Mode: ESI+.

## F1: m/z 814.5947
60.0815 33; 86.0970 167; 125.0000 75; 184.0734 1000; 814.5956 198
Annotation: Unknown. Collision energy 30.

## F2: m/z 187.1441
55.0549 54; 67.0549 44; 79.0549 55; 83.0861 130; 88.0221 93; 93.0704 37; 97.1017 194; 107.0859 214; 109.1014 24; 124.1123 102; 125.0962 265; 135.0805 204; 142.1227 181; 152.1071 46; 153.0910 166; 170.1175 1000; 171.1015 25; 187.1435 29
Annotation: The ion is C9H19N2O2+. (p = 1.00). Collision energy 30.
Structure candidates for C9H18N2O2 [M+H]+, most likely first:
  0.37 nonanediamide, NC(=O)CCCCCCCC(N)=O
  0.63 something else
Peaks:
  187.1435: precursor
  170.1175: C9H16NO2+ loss of NH3
  152.1071: C9H14NO+ loss of H2O + NH3
  142.1227: C8H16NO+ loss of CH3NO
  125.0962: C8H13O+ loss of CH6N2O
  124.1123: C8H14N+ loss of CH5NO2
  107.0859: C8H11+ loss of CH8N2O2
  97.1017: C7H13+ loss of C2H6N2O2
  83.0861: C6H11+ loss of C3H8N2O2
  79.0549: C6H7+ loss of C3H12N2O2
  67.0549: C5H7+ loss of C4H12N2O2
  55.0549: C4H7+ loss of C5H12N2O2

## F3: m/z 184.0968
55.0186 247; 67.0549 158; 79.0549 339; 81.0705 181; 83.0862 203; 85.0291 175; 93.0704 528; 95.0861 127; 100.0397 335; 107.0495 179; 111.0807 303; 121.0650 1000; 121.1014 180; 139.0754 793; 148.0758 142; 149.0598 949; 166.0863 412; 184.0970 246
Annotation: The ion is C9H14NO3+. (p = 1.00). Collision energy 30.
Peaks:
  184.0970: precursor
  166.0863: C9H12NO2+ loss of H2O
  149.0598: C9H9O2+ loss of H2O + NH3
  148.0758: C9H10NO+ loss of 2 H2O
  139.0754: C8H11O2+ loss of CH3NO
  121.0650: C8H9O+ loss of CH5NO2
  111.0807: C7H11O+ loss of C2H3NO2
  107.0495: C7H7O+ loss of C2H7NO2
  100.0397: C4H6NO2+ loss of C5H8O
  95.0861: C7H11+ loss of C2H3NO3
  93.0704: C7H9+ loss of C2H5NO3
  85.0291: C4H5O2+ loss of C5H9NO
  83.0862: C6H11+ loss of C3H3NO3
  81.0705: C6H9+ loss of C3H5NO3
  79.0549: C6H7+ loss of C3H7NO3
  67.0549: C5H7+ loss of C4H7NO3
  55.0186: C3H3O+ loss of C6H11NO2

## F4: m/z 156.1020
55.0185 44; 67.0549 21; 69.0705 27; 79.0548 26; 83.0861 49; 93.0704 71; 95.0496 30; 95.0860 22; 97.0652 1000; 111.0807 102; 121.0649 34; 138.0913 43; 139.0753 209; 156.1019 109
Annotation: The ion is C8H14NO2+. (p = 1.00). Collision energy 30.
Peaks:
  156.1019: precursor
  139.0753: C8H11O2+ loss of NH3
  138.0913: C8H12NO+ loss of H2O
  111.0807: C7H11O+ loss of CH3NO
  97.0652: C6H9O+ loss of C2H5NO
  93.0704: C7H9+ loss of CH5NO2
  83.0861: C6H11+ loss of C2H3NO2
  55.0185: C3H3O+ loss of C5H11NO

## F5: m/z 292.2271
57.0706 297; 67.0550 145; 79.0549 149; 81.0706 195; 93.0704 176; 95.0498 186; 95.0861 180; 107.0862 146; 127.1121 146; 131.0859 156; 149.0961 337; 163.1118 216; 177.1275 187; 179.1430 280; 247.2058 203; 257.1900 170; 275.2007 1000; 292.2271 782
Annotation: Ion formula probably C18H30NO2+. (p = 0.81). Collision energy 30.
Peaks:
  292.2271: precursor
  275.2007: C18H27O2+ loss of NH3
  257.1900: C18H25O+ loss of H2O + NH3
  247.2058: C17H27O+ loss of CH3NO
  179.1430: C12H19O+ loss of C6H11NO
  177.1275: C12H17O+ loss of C6H13NO
  163.1118: C11H15O+ loss of C7H15NO
  149.0961: C10H13O+ loss of C8H17NO
  131.0859: C10H11+ loss of C8H19NO2
  127.1121: C8H15O+ loss of C10H15NO
  107.0862: C8H11+ loss of C10H19NO2
  95.0861: C7H11+ loss of C11H19NO2
  95.0498: C6H7O+ loss of C12H23NO
  93.0704: C7H9+ loss of C11H21NO2
  81.0706: C6H9+
  79.0549: C6H7+
  67.0550: C5H7+
  57.0706: C4H9+
